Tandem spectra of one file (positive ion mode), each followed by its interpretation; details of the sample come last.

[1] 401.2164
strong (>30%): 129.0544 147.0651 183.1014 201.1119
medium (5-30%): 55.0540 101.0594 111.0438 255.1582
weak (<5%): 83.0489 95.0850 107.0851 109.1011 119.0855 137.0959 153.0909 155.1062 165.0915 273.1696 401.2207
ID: Ion formula C20H33O8+; adduct and structure open. Likely class: Carboxylic acids and derivatives. RT = 989 s.
Fragment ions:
  55.0540: C4H7+
  83.0489: C5H7O+
  101.0594: C5H9O2+
  111.0438: C6H7O2+
  129.0544: C6H9O3+
  147.0651: C6H11O4+
  183.1014: C10H15O3+
  201.1119: C10H17O4+
  255.1582: C14H23O4+

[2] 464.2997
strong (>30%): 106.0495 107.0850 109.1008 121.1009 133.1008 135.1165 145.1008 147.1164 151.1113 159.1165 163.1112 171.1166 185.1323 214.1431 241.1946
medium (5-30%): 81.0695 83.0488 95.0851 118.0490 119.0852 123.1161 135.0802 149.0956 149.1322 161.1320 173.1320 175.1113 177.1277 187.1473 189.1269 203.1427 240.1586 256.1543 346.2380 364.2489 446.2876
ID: Ion formula C26H42NO6+; adduct and structure open. RT = 965 s.
Fragment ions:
  81.0695: C6H9+
  83.0488: C5H7O+
  95.0851: C7H11+
  106.0495: C3H8NO3+
  107.0850: C8H11+
  109.1008: C8H13+
  118.0490: C4H8NO3+
  119.0852: C9H11+
  121.1009: C9H13+
  123.1161: C9H15+
  133.1008: C10H13+
  135.0802: C9H11O+
  135.1165: C10H15+
  145.1008: C11H13+
  147.1164: C11H15+
  149.0956: C10H13O+
  149.1322: C11H17+
  151.1113: C10H15O+
  159.1165: C12H15+
  161.1320: C12H17+
  163.1112: C11H15O+
  171.1166: C13H15+
  173.1320: C13H17+
  175.1113: C12H15O+
  177.1277: C12H17O+
  185.1323: C14H17+
  187.1473: C14H19+
  189.1269: C13H17O+
  203.1427: C14H19O+
  214.1431: C11H20NO3+
  240.1586: C13H22NO3+
  241.1946: C18H25+
  256.1543: C13H22NO4+
  446.2876: C26H40NO5+ (H2O lost)

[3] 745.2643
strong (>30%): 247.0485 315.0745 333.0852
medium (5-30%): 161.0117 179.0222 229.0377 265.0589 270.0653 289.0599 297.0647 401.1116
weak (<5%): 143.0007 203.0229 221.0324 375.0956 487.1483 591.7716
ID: No annotation. RT = 955 s

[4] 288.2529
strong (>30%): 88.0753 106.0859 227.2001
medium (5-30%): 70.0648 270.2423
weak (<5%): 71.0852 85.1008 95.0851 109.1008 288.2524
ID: [M+H]+, C16H33NO3, CCCCCCCCCCCC(=O)N(CCO)CCO, Lauryl diethanolamide [level 2] The spectrum does not place double bonds or branches. Class: Lipids and lipid-like molecules > Fatty Acyls. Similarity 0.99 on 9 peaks. RT = 986 s.
Fragment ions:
  70.0648: C4H8N+
  71.0852: C5H11+
  85.1008: C6H13+
  88.0753: C4H10NO+
  95.0851: C7H11+
  106.0859: C4H12NO2+
  109.1008: C8H13+
  227.2001: C14H27O2+ (C2H7NO lost)
  270.2423: C16H32NO2+ (H2O lost)
  288.2524: precursor

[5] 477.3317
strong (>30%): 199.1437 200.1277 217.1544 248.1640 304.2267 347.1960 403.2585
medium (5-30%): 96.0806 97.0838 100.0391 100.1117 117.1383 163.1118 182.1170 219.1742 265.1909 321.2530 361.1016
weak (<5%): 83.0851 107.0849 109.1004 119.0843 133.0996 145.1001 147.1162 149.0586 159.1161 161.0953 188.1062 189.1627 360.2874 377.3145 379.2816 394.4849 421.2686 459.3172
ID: Ion C27H45N2O5+, likely [M+H]+ of C27H44N2O5; structure open. RT = 962 s.
Fragment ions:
  96.0806: C6H10N+
  100.0391: C4H6NO2+
  100.1117: C6H14N+
  117.1383: C6H17N2+
  163.1118: C11H15O+
  182.1170: C10H16NO2+
  199.1437: C10H19N2O2+
  200.1277: C10H18NO3+
  217.1544: C10H21N2O3+
  219.1742: C15H23O+
  248.1640: C15H22NO2+
  265.1909: C15H25N2O2+
  304.2267: C19H30NO2+
  321.2530: C19H33N2O2+
  347.1960: C19H27N2O4+
  377.3145: C23H41N2O2+
  403.2585: C23H35N2O4+ (C4H10O lost)
Candidates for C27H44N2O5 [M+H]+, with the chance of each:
  CC(C)(C)c1cc(CCC(=O)NCCCCCCNC(=O)CCC(=O)O)cc(C(C)(C)C)c1O (in silico): 21%
  other: 79%

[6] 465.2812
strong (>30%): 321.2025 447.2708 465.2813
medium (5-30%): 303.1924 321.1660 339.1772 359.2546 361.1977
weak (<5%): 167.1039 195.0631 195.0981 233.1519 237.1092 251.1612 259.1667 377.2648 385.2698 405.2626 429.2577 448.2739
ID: Ion C24H42NaO7+, likely [M+Na]+ of C24H42O7; structure open. RT = 974 s.
Fragment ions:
  237.1092: C11H18NaO4+
  303.1924: C17H28NaO3+
  321.1660: C16H26NaO5+
  321.2025: C17H30NaO4+
  339.1772: C16H28NaO6+
  359.2546: C21H36NaO3+
  361.1977: C19H30NaO5+
  447.2708: C24H40NaO6+ (H2O lost)
  465.2813: precursor

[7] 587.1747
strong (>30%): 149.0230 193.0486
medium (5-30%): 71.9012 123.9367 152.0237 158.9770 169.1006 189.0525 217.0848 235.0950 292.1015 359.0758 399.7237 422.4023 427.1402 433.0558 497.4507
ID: No annotation. RT = 980 s

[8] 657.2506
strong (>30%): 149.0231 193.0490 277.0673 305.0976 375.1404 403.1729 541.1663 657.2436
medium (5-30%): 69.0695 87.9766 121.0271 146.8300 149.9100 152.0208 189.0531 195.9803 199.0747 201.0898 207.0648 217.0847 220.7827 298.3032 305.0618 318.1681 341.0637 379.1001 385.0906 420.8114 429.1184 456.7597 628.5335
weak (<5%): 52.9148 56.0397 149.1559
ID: Ion C32H42NaO13+, likely [M+Na]+ of C32H42O13; structure open. RT = 969 s.
Fragment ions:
  69.0695: C5H9+
  121.0271: C7H5O2+
  149.0231: C8H5O3+
  193.0490: C10H9O4+
  199.0747: C13H11O2+
  201.0898: C13H13O2+
  207.0648: C11H11O4+
  217.0847: C13H13O3+
  277.0673: C12H14NaO6+
  305.0618: C13H14NaO7+
  341.0637: C18H13O7+
  375.1404: C18H24NaO7+
  385.0906: C20H17O8+
  403.1729: C22H27O7+
  541.1663: C26H30NaO11+
  657.2436: precursor

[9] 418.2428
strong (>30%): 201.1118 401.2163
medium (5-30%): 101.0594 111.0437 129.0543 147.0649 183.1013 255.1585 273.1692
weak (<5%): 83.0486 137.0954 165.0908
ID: Ion formula C20H36NO8+; adduct and structure open. RT = 992 s.
Fragment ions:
  101.0594: C5H9O2+
  111.0437: C6H7O2+
  129.0543: C6H9O3+
  147.0649: C6H11O4+
  183.1013: C10H15O3+
  201.1118: C10H17O4+
  255.1585: C14H23O4+
  273.1692: C14H25O5+
  401.2163: C20H33O8+ (NH3 lost)

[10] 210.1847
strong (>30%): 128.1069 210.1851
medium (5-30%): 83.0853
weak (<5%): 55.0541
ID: Ion formula C13H24NO+; adduct and structure open. RT = 976 s.
Fragment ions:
  83.0853: C6H11+
  128.1069: C7H14NO+ (C6H10 lost)
  210.1851: precursor
Candidates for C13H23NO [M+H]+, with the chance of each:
  N,N-dicyclohexylformamide, O=CN(C1CCCCC1)C1CCCCC1: 22%
  N-cyclohexylcyclohexanecarboxamide, O=C(NC1CCCCC1)C1CCCCC1: 5%
  other: 73%

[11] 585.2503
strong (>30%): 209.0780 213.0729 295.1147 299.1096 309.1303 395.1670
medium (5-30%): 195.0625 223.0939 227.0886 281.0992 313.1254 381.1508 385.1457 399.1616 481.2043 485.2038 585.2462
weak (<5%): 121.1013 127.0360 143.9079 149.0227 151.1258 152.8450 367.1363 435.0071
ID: Ion C26H42NaO13+, likely [M+Na]+ of C26H42O13; structure open. Likely class: Carboxylic acids and derivatives. RT = 989 s.
Fragment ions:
  195.0625: C8H12NaO4+
  209.0780: C9H14NaO4+
  213.0729: C8H14NaO5+
  223.0939: C10H16NaO4+
  227.0886: C9H16NaO5+
  281.0992: C12H18NaO6+
  295.1147: C13H20NaO6+
  299.1096: C12H20NaO7+
  309.1303: C14H22NaO6+
  313.1254: C13H22NaO7+
  381.1508: C17H26NaO8+
  385.1457: C16H26NaO9+
  395.1670: C18H28NaO8+
  399.1616: C17H28NaO9+
  585.2462: precursor

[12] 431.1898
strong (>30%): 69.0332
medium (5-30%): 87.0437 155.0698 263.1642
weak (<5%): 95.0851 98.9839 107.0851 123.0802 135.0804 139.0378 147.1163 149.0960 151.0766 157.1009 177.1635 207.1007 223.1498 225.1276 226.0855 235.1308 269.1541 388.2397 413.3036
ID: Ion formula C20H31O10+; adduct and structure open. Likely class: Carboxylic acids and derivatives. RT = 966 s.
Fragment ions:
  69.0332: C4H5O+
  87.0437: C4H7O2+
  155.0698: C8H11O3+
  263.1642: C16H23O3+

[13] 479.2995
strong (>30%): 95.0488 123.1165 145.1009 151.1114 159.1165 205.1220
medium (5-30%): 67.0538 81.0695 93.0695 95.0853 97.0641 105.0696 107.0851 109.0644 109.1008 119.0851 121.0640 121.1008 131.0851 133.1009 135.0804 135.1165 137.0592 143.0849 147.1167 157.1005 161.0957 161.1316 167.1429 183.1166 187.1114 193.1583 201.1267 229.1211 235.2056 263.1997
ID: Ion formula C27H43O7+; adduct and structure open. RT = 987 s.
Fragment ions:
  67.0538: C5H7+
  81.0695: C6H9+
  93.0695: C7H9+
  95.0488: C6H7O+
  95.0853: C7H11+
  97.0641: C6H9O+
  105.0696: C8H9+
  107.0851: C8H11+
  109.0644: C7H9O+
  109.1008: C8H13+
  119.0851: C9H11+
  121.0640: C8H9O+
  121.1008: C9H13+
  123.1165: C9H15+
  131.0851: C10H11+
  133.1009: C10H13+
  135.0804: C9H11O+
  135.1165: C10H15+
  137.0592: C8H9O2+
  143.0849: C11H11+
  145.1009: C11H13+
  147.1167: C11H15+
  151.1114: C10H15O+
  157.1005: C12H13+
  159.1165: C12H15+
  161.0957: C11H13O+
  161.1316: C12H17+
  167.1429: C11H19O+
  183.1166: C14H15+
  187.1114: C13H15O+
  193.1583: C13H21O+
  201.1267: C14H17O+
  205.1220: C13H17O2+
  229.1211: C15H17O2+
  235.2056: C16H27O+
  263.1997: C17H27O2+

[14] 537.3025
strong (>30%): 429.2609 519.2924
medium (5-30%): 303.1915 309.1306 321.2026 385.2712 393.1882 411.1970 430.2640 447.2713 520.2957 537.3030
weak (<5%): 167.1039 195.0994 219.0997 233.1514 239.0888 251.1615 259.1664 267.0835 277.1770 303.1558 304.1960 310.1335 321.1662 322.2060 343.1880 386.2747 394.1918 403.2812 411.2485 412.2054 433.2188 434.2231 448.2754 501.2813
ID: Ion C27H46NaO9+, likely [M+Na]+ of C27H46O9; structure open. RT = 985 s.
Fragment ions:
  239.0888: C10H16NaO5+
  303.1915: C17H28NaO3+
  309.1306: C14H22NaO6+
  321.1662: C16H26NaO5+
  321.2026: C17H30NaO4+
  385.2712: C23H38NaO3+
  393.1882: C19H30NaO7+
  411.1970: C19H32NaO8+
  429.2609: C24H38NaO5+
  447.2713: C24H40NaO6+ (C3H6O3 lost)
  519.2924: C27H44NaO8+ (H2O lost)
  537.3030: precursor

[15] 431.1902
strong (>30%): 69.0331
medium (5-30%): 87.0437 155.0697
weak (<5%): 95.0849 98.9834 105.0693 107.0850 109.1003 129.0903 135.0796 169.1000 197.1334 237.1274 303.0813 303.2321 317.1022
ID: Ion formula C20H31O10+; adduct and structure open. Likely class: Carboxylic acids and derivatives. RT = 975 s.
Fragment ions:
  69.0331: C4H5O+
  87.0437: C4H7O2+
  155.0697: C8H11O3+

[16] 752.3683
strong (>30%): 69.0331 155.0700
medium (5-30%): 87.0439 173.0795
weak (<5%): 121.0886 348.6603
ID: Ion C34H58NO17+, likely [M+NH4]+ of C34H54O17; structure open. Likely class: Carboxylic acids and derivatives. RT = 958 s.
Fragment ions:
  69.0331: C4H5O+
  87.0439: C4H7O2+
  155.0700: C8H11O3+
  173.0795: C8H13O4+
Candidates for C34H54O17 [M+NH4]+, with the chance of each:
  CCOC(=O)CC(C)OC(=O)CC(C)OC(=O)CC(C)OC(=O)CC(C)OC(=O)CC(C)OC(=O)CC(C)OC(=O)CC(C)OC(=O)CC(C)O (in silico): 21%
  other: 79%

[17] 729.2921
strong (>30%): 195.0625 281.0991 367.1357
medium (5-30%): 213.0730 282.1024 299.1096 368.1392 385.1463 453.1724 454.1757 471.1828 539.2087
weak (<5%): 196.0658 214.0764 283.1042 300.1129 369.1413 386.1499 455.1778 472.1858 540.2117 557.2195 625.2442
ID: Ion C32H50NaO17+, likely [M+Na]+ of C32H50O17; structure open. Likely class: Carboxylic acids and derivatives. RT = 955 s.
Fragment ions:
  195.0625: C8H12NaO4+
  213.0730: C8H14NaO5+
  281.0991: C12H18NaO6+
  299.1096: C12H20NaO7+
  367.1357: C16H24NaO8+
  385.1463: C16H26NaO9+
  453.1724: C20H30NaO10+
  471.1828: C20H32NaO11+
  539.2087: C24H36NaO12+
Candidates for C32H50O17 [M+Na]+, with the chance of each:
  CC(O)CC(=O)OC(C)CC(=O)OC(C)CC(=O)OC(C)CC(=O)OC(C)CC(=O)OC(C)CC(=O)OC(C)CC(=O)OC(C)CC(=O)O (in silico): 23%
  other: 77%

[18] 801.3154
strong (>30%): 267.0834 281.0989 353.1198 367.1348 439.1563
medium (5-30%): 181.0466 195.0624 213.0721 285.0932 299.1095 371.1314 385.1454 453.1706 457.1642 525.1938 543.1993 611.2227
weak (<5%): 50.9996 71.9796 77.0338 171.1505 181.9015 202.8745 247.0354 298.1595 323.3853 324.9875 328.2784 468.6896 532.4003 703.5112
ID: No confident match or formula. RT = 981 s

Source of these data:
Source given for the study: environmental samples
Acquired on: Q Exactive
Preparation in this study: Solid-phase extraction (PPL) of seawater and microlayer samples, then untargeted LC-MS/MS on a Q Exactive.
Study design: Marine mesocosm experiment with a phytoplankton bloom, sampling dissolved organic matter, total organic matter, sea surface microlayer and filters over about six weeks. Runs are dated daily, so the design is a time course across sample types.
Setting: seaspray mesocosm
Material: dissolved organic matter
Extract: solid-phase extraction (PPL)
Dataset: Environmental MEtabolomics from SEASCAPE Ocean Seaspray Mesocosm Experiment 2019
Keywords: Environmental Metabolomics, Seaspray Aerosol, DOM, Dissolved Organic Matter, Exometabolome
